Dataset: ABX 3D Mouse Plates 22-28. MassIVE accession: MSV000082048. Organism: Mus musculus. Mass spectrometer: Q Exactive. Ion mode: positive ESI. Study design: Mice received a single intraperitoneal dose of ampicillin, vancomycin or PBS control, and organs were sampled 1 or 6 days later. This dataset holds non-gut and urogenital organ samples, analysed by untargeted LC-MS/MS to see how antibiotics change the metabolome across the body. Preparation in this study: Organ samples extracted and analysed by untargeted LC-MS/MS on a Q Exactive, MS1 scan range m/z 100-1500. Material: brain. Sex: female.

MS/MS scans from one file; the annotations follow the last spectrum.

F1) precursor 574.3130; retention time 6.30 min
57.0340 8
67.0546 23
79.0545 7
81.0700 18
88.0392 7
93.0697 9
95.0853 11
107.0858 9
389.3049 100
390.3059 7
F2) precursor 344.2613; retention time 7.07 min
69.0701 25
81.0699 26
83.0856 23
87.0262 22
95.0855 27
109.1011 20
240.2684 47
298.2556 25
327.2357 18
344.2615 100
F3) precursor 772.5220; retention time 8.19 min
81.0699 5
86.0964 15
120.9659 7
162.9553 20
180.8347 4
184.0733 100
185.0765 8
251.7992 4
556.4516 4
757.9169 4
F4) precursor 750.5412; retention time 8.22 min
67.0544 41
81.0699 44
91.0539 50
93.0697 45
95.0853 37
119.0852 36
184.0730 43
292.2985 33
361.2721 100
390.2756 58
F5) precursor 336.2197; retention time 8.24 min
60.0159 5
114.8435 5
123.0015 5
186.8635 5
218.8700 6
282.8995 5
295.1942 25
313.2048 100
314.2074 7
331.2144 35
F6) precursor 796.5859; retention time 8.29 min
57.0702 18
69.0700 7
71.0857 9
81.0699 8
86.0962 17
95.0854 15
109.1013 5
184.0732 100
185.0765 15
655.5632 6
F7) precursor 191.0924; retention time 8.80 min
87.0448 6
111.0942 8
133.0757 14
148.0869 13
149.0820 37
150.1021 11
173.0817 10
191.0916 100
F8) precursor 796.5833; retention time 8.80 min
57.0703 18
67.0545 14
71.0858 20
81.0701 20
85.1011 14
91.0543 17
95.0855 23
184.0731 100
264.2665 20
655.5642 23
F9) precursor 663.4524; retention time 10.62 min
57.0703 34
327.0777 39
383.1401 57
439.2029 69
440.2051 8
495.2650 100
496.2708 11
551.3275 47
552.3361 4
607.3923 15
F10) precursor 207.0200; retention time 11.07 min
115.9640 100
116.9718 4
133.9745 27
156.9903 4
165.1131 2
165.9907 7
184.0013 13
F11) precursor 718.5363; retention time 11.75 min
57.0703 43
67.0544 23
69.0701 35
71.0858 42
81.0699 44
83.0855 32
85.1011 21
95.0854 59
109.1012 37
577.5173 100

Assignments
F1 (574.3130): Ion formula C28H49NO9P+; adduct and structure open. Likely class: Glycerophospholipids.
Peak assignments: 57.0340 C3H5O+; 67.0546 C5H7+; 79.0545 C6H7+; 81.0700 C6H9+; 88.0392 C3H6NO2+; 93.0697 C7H9+; 95.0853 C7H11+; 107.0858 C8H11+; 389.3049 C25H41O3+
F2 (344.2613): Ion C19H38NO2S+, likely [M+H]+ of C19H37NO2S; structure open. Likely class: Carboxylic acids and derivatives.
Candidates for C19H37NO2S [M+H]+, with the chance of each: 21% CCCCCCCCCCCCCCCC1NC(C(=O)O)CS1 (in silico); 79% not listed
Peak assignments: 69.0701 C5H9+; 81.0699 C6H9+; 83.0856 C6H11+; 87.0262 C4H7S+; 95.0855 C7H11+; 109.1011 C8H13+; 240.2684 C16H34N+; 298.2556 C18H36NS+; 327.2357 C19H35O2S+; 344.2615 C19H38NO2S+ precursor
F3 (772.5220): Ion formula C43H76NNaO7P+; adduct and structure open. Likely class: Glycerophospholipids. This ion alone may not settle the call.
Peak assignments: 81.0699 C6H9+; 86.0964 C5H12N+
F4 (750.5412): Ion formula C43H77NO7P+; adduct and structure open. Likely class: Glycerophospholipids.
Peak assignments: 67.0544 C5H7+; 81.0699 C6H9+; 91.0539 C7H7+; 93.0697 C7H9+; 95.0853 C7H11+; 119.0852 C9H11+; 184.0730 C5H15NO4P+; 292.2985 C20H38N+; 361.2721 C23H37O3+; 390.2756 C20H41NO4P+
F5 (336.2197): No annotation.
F6 (796.5859): Ion formula C45H83NO8P+; adduct and structure open. Likely class: Glycerophospholipids.
Peak assignments: 57.0702 C4H9+; 69.0700 C5H9+; 71.0857 C5H11+; 81.0699 C6H9+; 86.0962 C5H12N+; 95.0854 C7H11+; 109.1013 C8H13+; 184.0732 C5H15NO4P+; 655.5632 C43H75O4+
F7 (191.0924): Ion C9H11N4O+, likely [M+H]+ of C9H10N4O; structure open.
Candidates for C9H10N4O [M+H]+, with the chance of each: 8% CC(=O)Nc1cc2[nH]ncc2cc1N (in silico); 6% CC(=O)c1nnc2cc(C)nn2c1C; 3% CC(=O)Nc1ncnc2c1ccn2C (in silico); 83% not listed
Peak assignments: 133.0757 C8H9N2+; 148.0869 C8H10N3+; 149.0820 C7H9N4+; 173.0817 C9H9N4+; 191.0916 C9H11N4O+ precursor
F8 (796.5833): Ion formula C45H83NO8P+; adduct and structure open. Likely class: Glycerophospholipids.
Peak assignments: 57.0703 C4H9+; 67.0545 C5H7+; 71.0858 C5H11+; 81.0701 C6H9+; 85.1011 C6H13+; 91.0543 C7H7+; 95.0855 C7H11+; 184.0731 C5H15NO4P+; 655.5642 C43H75O4+
F9 (663.4524): Ion formula C42H64O4P+; adduct and structure open. Likely class: Organic phosphoric acids and derivatives.
Peak assignments: 57.0703 C4H9+; 327.0777 C18H16O4P+; 383.1401 C22H24O4P+; 439.2029 C26H32O4P+; 495.2650 C30H40O4P+; 551.3275 C34H48O4P+; 607.3923 C38H56O4P+
F10 (207.0200): No confident match or formula.
F11 (718.5363): Ion formula C39H77NO8P+; adduct and structure open. Likely class: Glycerophospholipids.
Peak assignments: 57.0703 C4H9+; 67.0544 C5H7+; 69.0701 C5H9+; 71.0858 C5H11+; 81.0699 C6H9+; 83.0855 C6H11+; 85.1011 C6H13+; 95.0854 C7H11+; 109.1012 C8H13+; 577.5173 C37H69O4+
